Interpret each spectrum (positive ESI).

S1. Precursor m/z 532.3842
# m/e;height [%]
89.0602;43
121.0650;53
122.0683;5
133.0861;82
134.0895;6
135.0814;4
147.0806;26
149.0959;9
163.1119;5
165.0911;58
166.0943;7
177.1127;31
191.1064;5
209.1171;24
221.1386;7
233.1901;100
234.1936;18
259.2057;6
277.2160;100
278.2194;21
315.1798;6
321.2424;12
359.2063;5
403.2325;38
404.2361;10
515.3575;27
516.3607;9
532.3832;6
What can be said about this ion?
Composition C28H54NO8+; not identified further. Likely class: Benzene and substituted derivatives. Confidence 1.00. RT 399 s.
Peak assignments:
121.0650 C8H9O+
147.0806 C10H11O+
149.0959 C10H13O+
163.1119 C11H15O+
165.0911 C10H13O2+
191.1064 C12H15O2+
209.1171 C12H17O3+
233.1901 C16H25O+
259.2057 C18H27O+
277.2160 C18H29O2+
315.1798 C16H27O6+
359.2063 C18H31O7+
403.2325 C20H35O8+
515.3575 C28H51O8+ (NH3 lost)
532.3832 C28H54NO8+ (precursor)

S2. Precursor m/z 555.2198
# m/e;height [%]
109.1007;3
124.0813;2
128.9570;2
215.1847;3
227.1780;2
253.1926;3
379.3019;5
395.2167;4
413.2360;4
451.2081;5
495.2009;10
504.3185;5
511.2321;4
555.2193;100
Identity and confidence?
Composition C28H36NaO10+; not identified further. Confidence 0.92. RT 303 s.
Peak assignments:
109.1007 C8H13+
451.2081 C25H32NaO6+
511.2321 C27H36NaO8+ (CO2 lost)
555.2193 C28H36NaO10+ (precursor)

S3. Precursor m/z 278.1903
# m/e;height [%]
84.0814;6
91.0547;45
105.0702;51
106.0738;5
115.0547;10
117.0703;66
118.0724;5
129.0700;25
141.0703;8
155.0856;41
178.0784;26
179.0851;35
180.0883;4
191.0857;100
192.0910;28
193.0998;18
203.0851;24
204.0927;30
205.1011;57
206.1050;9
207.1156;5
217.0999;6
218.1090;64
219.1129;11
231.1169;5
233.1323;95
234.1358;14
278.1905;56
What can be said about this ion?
Composition C20H24N+; not identified further. Likely class: Dibenzocycloheptenes. Confidence 1.00. RT 272 s.
Peak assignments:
84.0814 C5H10N+
91.0547 C7H7+
105.0702 C8H9+
115.0547 C9H7+
117.0703 C9H9+
129.0700 C10H9+
141.0703 C11H9+
155.0856 C12H11+
178.0784 C14H10+•
179.0851 C14H11+ (C6H13N lost)
191.0857 C15H11+ (C5H13N lost)
204.0927 C16H12+•
205.1011 C16H13+ (C4H11N lost)
218.1090 C17H14+•
233.1323 C18H17+ (C2H7N lost)
278.1905 C20H24N+ (precursor)

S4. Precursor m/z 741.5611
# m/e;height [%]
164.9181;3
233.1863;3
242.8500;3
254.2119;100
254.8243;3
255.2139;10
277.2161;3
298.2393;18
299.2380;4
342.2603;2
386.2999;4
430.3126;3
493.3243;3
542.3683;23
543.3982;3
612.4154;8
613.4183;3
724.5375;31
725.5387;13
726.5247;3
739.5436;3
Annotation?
Ion C40H74N6NaO5+; neutral C40H74N6O5, RDBE 7; structure open. RT 546 s.
Peak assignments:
254.2119 C15H28NO2+
298.2393 C18H31N2Na+•
542.3683 C28H49N5NaO4+
724.5375 C40H71N5NaO5+ (NH3 lost)

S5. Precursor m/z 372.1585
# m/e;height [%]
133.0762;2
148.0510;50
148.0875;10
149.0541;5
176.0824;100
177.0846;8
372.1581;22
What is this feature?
Putatively Trazodone (C19H22ClN5O, [M+H]+): O=c1n(CCCN2CCN(c3cccc(Cl)c3)CC2)nc2ccccn12. Belongs to Organoheterocyclic compounds > Diazinanes. RT 225 s.
Peak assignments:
133.0762 C8H9N2+
148.0510 C7H6N3O+
148.0875 C8H10N3+
176.0824 C9H10N3O+
372.1581 C19H23ClN5O+ (precursor)

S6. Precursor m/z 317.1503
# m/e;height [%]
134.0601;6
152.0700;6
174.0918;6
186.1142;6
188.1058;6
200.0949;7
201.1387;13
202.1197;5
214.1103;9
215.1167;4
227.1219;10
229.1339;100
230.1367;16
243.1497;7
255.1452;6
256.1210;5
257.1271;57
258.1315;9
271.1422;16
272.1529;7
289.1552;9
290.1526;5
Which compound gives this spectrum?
Ion C17H21N2O4+, likely [M+H]+ of C17H20N2O4; structure open. Confidence 0.96. RT 272 s.
Peak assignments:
134.0601 C8H8NO+
152.0700 C8H10NO2+
174.0918 C11H12NO+
201.1387 C13H17N2+
229.1339 C14H17N2O+ (C3H4O3 lost)
243.1497 C15H19N2O+ (C2H2O3 lost)
289.1552 C16H21N2O3+ (CO lost)

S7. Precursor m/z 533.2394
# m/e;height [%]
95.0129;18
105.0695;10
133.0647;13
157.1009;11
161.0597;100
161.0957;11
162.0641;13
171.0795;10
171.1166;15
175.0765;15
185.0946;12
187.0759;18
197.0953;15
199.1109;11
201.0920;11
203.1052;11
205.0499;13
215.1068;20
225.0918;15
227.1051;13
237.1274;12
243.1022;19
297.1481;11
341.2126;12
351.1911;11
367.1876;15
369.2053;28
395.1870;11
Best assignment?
Ion C28H37O10+, likely [M+H]+ of C28H36O10; structure open. Confidence 0.94. RT 303 s.
Ranked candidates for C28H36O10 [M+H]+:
0.48 Nomilinic acid, CC(=O)OC(CC(=O)O)C1(C)C(C(C)(C)O)CC(=O)C2(C)C1CCC1(C)C(c3ccoc3)OC(=O)C3OC312
0.06 CC(=O)OC(C)(C)C1C(=O)CC2(C)C(CCC3(C)C(c4ccoc4)OC(=O)C4OC432)C1(C)C(O)CC(=O)O
0.05 CC(=O)OC1CC2C(C)(C)OC(=O)CC(O)C2(C)C2C(O)CC3(C)C(c4ccoc4)OC(=O)C4OC43C12C
0.41 other
Peak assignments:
95.0129 C5H3O2+
105.0695 C8H9+
133.0647 C9H9O+
157.1009 C12H13+
161.0597 C10H9O2+
161.0957 C11H13O+
171.1166 C13H15+
187.0759 C12H11O2+
197.0953 C14H13O+
201.0920 C13H13O2+
205.0499 C11H9O4+
215.1068 C14H15O2+
225.0918 C15H13O2+
237.1274 C17H17O+
243.1022 C15H15O3+
297.1481 C19H21O3+
341.2126 C22H29O3+
369.2053 C23H29O4+
395.1870 C24H27O5+

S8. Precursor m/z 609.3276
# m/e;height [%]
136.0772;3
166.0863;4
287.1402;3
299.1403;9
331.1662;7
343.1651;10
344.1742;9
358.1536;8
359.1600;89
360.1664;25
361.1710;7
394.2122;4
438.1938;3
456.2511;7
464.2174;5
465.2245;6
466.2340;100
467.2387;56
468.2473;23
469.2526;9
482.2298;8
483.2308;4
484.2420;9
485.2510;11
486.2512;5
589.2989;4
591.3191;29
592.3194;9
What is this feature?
Ion C33H45N4O7+, likely [M+H]+ of C33H44N4O7; structure open. Likely class: Tetrapyrroles and derivatives. Confidence 0.99. RT 237 s.
Peak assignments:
299.1403 C17H19N2O3+
331.1662 C18H23N2O4+
343.1651 C19H23N2O4+
359.1600 C19H23N2O5+
464.2174 C26H30N3O5+
466.2340 C26H32N3O5+
482.2298 C26H32N3O6+
485.2510 C26H35N3O6+•
591.3191 C33H43N4O6+ (H2O lost)

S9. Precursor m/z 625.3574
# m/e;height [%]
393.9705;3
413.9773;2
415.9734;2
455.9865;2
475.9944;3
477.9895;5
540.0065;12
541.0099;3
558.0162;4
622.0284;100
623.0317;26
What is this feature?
No annotation. RT 256 s.

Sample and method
Organism: Homo sapiens
Mass spectrometer: maXis
Preparation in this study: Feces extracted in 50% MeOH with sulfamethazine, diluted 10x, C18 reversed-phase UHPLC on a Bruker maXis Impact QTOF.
Method: C18 RP-UHPLC, Bruker maXis Impact
Treatment: with buffer
Clinical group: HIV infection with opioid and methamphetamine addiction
Extract: 50% methanol
Material: feces
Project: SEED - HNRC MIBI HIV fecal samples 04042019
